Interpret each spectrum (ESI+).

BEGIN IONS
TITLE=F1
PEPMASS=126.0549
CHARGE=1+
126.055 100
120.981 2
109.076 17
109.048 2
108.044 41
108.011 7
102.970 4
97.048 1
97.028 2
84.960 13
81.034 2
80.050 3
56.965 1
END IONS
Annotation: Fragment formulas: 108.044 C6H6NO+, 97.028 C5H5O2+, 81.034 C5H5O+, 80.050 C5H6N+. Likely formula C6H7NO2 ([M+H]+, ion C6H8NO2+). Observed at 0.3 min.
Ranked candidates for C6H7NO2 [M+H]+: 4-Aminocatechol, Nc1ccc(O)c(O)c1: 0.08; 4-iminocyclohexa-1,5-diene-1,3-diol, N=C1C=CC(O)=CC1O: 0.04; none of these: 0.88

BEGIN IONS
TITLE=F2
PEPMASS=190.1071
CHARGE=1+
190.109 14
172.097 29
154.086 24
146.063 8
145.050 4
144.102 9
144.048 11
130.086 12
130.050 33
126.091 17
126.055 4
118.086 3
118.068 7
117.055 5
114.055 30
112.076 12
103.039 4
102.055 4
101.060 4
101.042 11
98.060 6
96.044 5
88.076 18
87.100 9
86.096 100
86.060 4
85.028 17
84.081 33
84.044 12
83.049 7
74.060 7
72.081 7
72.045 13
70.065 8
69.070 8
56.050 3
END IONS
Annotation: Fragments: 172.097 C8H14NO3+, 154.086 C8H12NO2+, 130.050 C5H8NO3+, 114.055 C5H8NO2+, 86.096 C5H12N+, 84.081 C5H10N+. Composition C8H16NO4+; not identified further. Observed at 0.4 min.

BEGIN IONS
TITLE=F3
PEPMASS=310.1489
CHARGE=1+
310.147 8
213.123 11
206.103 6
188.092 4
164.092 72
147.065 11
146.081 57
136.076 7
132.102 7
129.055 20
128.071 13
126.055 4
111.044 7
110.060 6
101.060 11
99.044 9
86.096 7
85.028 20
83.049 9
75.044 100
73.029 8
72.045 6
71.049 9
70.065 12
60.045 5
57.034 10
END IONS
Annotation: Main product ions: 164.092 C6H14NO4+, 75.044 C3H7O2+. Best ion formula, uncertain: C12H24NO8+. Observed at 0.4 min.

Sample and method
Species: Homo sapiens
MS platform: Q Exactive
This injection: material: saliva; time: waking; extract: 80% methanol
Title: SEED - Saliva Dataset
Keywords: saliva, human, SEED
MassIVE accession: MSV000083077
